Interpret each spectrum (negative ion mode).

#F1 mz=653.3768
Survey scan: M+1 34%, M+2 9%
607.3707,100% [C30H55O12- loss of CH2O2] 283.2647,77% [C18H35O2-] 341.1094,45% [C12H21O11-] 297.2802,42% [C19H37O2-] 87.0088,38% [C3H3O3-]
113.0245,28% [C5H5O3-] 89.0245,28% [C3H5O3-] 59.0140,23% [C2H3O2-] 71.0140,23% [C3H3O2-] 101.0244,19% [C4H5O3-]
Interpretation: Ion formula C31H57O14-; adduct and structure open. Retention 852 s. Collision energy 30.

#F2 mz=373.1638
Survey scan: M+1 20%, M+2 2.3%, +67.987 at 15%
121.0296,100% [C7H5O2-] 305.1763,89% [C18H25O4- loss of CHNaO2] 373.1638,34% [C19H26NaO6- (precursor)] 306.1789,5% 120.0221,2%
Interpretation: Likely formula C18H26O4 ([M-H+HCOONa]-, ion C19H26NaO6-). Class: Benzene and substituted derivatives. This ion alone may not settle the call. Retention 853 s. Collision energy 30.

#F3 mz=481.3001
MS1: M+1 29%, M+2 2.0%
481.3000,100% [C27H45O5S- (precursor)] 96.9602,11% [HO4S-] 418.4601,1% 258.8043,1% 154.0015,1%
318.3734,1% 114.9976,1% 264.1231,1% 69.0976,1%
Interpretation: Likely formula C27H46O5S ([M-H]-, ion C27H45O5S-). Retention 854 s. Collision energy 30.
Structure candidates for C27H46O5S [M-H]-, most likely first: larsucosterol, CC(CCCC(C)(C)O)C1CCC2C3CC=C4CC(OS(=O)(=O)O)CCC4(C)C3CCC12C: 35%; hydroxycholesterol 24-sulfate, CC(C)C(CCC(C)C1CCC2C3CC=C4CC(O)CCC4(C)C3CCC12C)OS(=O)(=O)O: 9%; hydroxycholesterol 3-sulfate, CC(C)C(O)CCC(C)C1CCC2C3CC=C4CC(OS(=O)(=O)O)CCC4(C)C3CCC12C: 8%; CC(C)CCCC(C)C1CCC2C3CC=C4CC(O)(OS(=O)(=O)O)CCC4(C)C3CCC12C: 4%; CC(C)CCCC(C)C1CCC2C3CC4OC45CC(OS(=O)(=O)O)CCC5(C)C3CCC12C: 4%; not listed: 40%

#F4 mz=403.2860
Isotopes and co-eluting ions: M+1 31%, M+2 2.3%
403.2857,100% [C25H39O4- (precursor)] 149.0609,55% [C9H9O2-] 385.2758,8% [C25H37O3- loss of H2O] 136.0532,8% [C8H8O2-•] 253.2171,6% [C16H29O2-]
Interpretation: Ion formula C25H39O4-; adduct and structure open. May be an in-source fragment. Retention 856 s. Collision energy 30.

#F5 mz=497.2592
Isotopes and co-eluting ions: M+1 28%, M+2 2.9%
497.2586,100% [C26H41O7S- (precursor)] 79.9575,61% 163.0767,20% [C10H11O2-] 417.3021,19% [C26H41O4- loss of SO3] 67.9044,10%
243.0340,6% [C10H11O5S-] 96.9600,5% [HO4S-] 80.9651,4% [HO3S-] 418.3039,2% 150.0692,2%
Interpretation: Likely formula C26H42O7S ([M-H]-, ion C26H41O7S-). Retention 857 s. Collision energy 30.
Structure candidates for C26H42O7S [M-H]-, most likely first: Cc1c(C)c2c(c(C)c1OS(=O)(=O)O)CCC(C)(CCCC(C)CCCC(C)CCC(=O)O)O2 (in silico): 21%; not listed: 79%

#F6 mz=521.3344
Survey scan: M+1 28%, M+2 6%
475.3299,100% [C25H47O8- loss of CH2O2] 161.0461,71% [C6H9O5-] 113.0245,39% [C5H5O3-] 101.0244,36% [C4H5O3-] 71.0140,24% [C3H3O2-]
319.7828,17%
Interpretation: Ion formula C26H49O10-; adduct and structure open. Retention 857 s. Collision energy 30.

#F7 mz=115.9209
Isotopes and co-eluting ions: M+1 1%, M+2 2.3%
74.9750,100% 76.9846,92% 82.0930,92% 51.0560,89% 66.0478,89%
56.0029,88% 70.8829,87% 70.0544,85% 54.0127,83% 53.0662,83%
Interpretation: No annotation. Retention 858 s. Collision energy 30.

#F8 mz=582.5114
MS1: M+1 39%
536.5054,100% [C34H66NO3- loss of CH2O2] 280.2640,39% [C18H34NO-] 237.2236,23% [C16H29O-] 537.5095,12% 397.8103,10%
309.8031,9% 477.7121,9% 263.2391,9% [C18H31O-] 368.9812,9% 106.0792,8%
Interpretation: Ion formula C35H68NO5-; adduct and structure open. Retention 862 s. Collision energy 30.

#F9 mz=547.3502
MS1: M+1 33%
501.3441,100% [C27H49O8- loss of CH2O2] 161.0456,88% [C6H9O5-] 101.0245,80% [C4H5O3-] 71.0141,56% [C3H3O2-] 113.0249,42% [C5H5O3-]
59.0141,26% [C2H3O2-] 73.0296,21% [C3H5O2-] 502.3462,17% 85.0298,16% [C4H5O2-] 242.1089,15% [C19H14-•]
Interpretation: Ion formula C28H51O10-; adduct and structure open. Retention 865 s. Collision energy 30.

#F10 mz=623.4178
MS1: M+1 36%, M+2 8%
623.4185,100% [C35H59O9- (precursor)] 113.0245,29% [C5H5O3-] 447.3848,27% [C29H51O3-] 150.0691,16% [C9H10O2-•] 85.0297,15% [C4H5O2-]
99.0089,8% [C4H3O3-] 75.0088,7% [C2H3O3-] 432.3641,7% 59.0139,7% [C2H3O2-] 71.0139,7% [C3H3O2-]
Interpretation: Likely formula C35H60O9 ([M-H]-, ion C35H59O9-). Class: Prenol lipids. Retention 867 s. Collision energy 30.

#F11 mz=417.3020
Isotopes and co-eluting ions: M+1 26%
417.3015,100% [C26H41O4- (precursor)] 163.0767,74% [C10H11O2-] 150.0693,11% [C9H10O2-•] 100.9125,4% 149.8431,4%
Interpretation: Ion formula C26H41O4-; adduct and structure open. Retention 876 s. Collision energy 30.
Structure candidates for C26H42O4 [M-H]-, most likely first: 11'-Carboxy-alpha-chromanol, Cc1c(C)c2c(c(C)c1O)CCC(C)(CCCC(C)CCCC(C)CCC(=O)O)O2: 43%; Cc1c(C)c2c(c(C)c1OCC(=O)O)CCC(C)(CCCC(C)CCCC(C)C)O2: 5%; CCCCCCCCCCCCC1(C)CCc2c(c(C)c(C)c(OC)c2C(=O)O)O1: 5%; not listed: 47%

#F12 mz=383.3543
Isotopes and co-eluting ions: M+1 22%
383.3537,100% [C24H47O3- (precursor)] 337.3486,38% [C23H45O- loss of CH2O2] 338.3525,3% 365.3435,2% [C24H45O2- loss of H2O] 335.3309,2% [C23H43O- loss of CH4O2]
246.2469,2% 202.8427,1% 212.8322,1%
Interpretation: Ion formula C24H47O3-; adduct and structure open. Class: Fatty Acyls. Retention 889 s. Collision energy 30.

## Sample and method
MS platform: Thermo Scientific Q Exactive Plus
